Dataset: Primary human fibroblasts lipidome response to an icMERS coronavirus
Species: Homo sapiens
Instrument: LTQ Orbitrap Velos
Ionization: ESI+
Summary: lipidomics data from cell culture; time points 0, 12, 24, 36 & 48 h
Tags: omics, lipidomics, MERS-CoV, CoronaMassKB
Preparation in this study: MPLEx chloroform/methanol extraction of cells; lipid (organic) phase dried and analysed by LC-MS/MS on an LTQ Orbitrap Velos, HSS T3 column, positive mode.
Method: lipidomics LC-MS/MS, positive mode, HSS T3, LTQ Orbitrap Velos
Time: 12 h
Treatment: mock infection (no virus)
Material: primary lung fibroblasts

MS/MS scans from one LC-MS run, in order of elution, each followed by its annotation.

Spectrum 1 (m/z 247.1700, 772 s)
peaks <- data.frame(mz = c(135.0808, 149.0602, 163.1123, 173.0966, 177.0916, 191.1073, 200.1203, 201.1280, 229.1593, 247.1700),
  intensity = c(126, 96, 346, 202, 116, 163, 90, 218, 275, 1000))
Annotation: Assigned ions: 229.1593 C16H21O+, 201.1280 C14H17O+, 163.1123 C11H15O+. Likely formula C16H22O2 ([M+H]+, ion C16H23O2+).

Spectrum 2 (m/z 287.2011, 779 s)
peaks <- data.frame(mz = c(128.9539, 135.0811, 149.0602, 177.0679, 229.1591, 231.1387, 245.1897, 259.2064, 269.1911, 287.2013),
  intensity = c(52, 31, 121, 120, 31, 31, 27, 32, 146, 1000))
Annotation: Assigned ions: 269.1911 C19H25O+, 259.2064 C18H27O+, 149.0602 C9H9O2+, 135.0811 C9H11O+. Ion formula C19H27O2+; adduct and structure open.

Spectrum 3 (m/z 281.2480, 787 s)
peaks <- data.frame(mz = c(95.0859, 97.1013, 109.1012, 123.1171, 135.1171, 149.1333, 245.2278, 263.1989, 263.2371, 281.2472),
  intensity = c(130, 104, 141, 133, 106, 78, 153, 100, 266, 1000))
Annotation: Peaks explained: 263.2371 C18H31O+, 245.2278 C18H29+. Ion formula C18H33O2+; adduct and structure open.

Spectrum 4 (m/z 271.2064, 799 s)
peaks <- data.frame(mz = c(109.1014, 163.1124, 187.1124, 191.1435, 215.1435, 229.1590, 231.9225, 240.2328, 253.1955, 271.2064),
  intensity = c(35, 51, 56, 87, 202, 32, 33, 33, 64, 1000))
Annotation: Fragment formulas: 253.1955 C19H25+, 215.1435 C15H19O+, 191.1435 C13H19O+, 187.1124 C13H15O+. Ion formula C19H27O+; adduct and structure open.

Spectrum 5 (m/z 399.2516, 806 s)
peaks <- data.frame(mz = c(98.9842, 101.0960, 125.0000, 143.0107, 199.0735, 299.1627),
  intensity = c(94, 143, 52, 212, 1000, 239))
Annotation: Peaks explained: 299.1627 C12H28O6P+, 199.0735 C6H16O5P+, 143.0107 C2H8O5P+. Tri(butoxyethyl)phosphate, C18H39O7P, [M+H]+, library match (level 2). SMILES CCCCOCCOP(=O)(OCCOCCCC)OCCOCCCC. Compound class: Organic acids and derivatives > Organic phosphoric acids and derivatives.

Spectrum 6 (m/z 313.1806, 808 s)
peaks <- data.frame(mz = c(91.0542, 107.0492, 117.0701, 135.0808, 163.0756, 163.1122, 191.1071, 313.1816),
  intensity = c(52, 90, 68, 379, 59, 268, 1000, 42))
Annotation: Fragment formulas: 191.1071 C12H15O2+, 163.1122 C11H15O+, 135.0808 C9H11O+, 107.0492 C7H7O+. Ion formula C20H25O3+; adduct and structure open.

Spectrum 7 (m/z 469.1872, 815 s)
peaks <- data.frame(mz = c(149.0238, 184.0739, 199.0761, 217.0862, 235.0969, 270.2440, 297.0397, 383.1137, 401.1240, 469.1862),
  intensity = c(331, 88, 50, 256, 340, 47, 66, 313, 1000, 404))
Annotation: Peaks explained: 401.1240 C21H21O8+, 383.1137 C21H19O7+, 297.0397 C16H9O6+, 235.0969 C13H15O4+, 217.0862 C13H13O3+, 149.0238 C8H5O3+. Likely formula C26H28O8 ([M+H]+, ion C26H29O8+).
Ranked candidates for C26H28O8 [M+H]+: CC1(C)COC(=O)c2ccc(cc2)C(=O)OCC(C)(C)COC(=O)c2ccc(cc2)C(=O)OC1 0.27 | CC1(C)COC(=O)c2cccc(c2)C(=O)OCC(C)(C)COC(=O)c2cccc(c2)C(=O)OC1 0.18 | CC1(C)COC(=O)c2ccccc2C(=O)OCC(C)(C)COC(=O)c2ccccc2C(=O)OC1 0.11 | O=C1OCCCCCOC(=O)c2ccc(cc2)C(=O)OCCCCCOC(=O)c2ccc1cc2 0.09 | not listed 0.35

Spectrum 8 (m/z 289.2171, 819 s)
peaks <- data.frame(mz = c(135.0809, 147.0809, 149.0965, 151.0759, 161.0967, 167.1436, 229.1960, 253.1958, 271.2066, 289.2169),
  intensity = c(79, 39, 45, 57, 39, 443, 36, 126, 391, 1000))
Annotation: Fragment formulas: 271.2066 C19H27O+, 253.1958 C19H25+, 167.1436 C11H19O+, 135.0809 C9H11O+. Ion formula C19H29O2+; adduct and structure open.
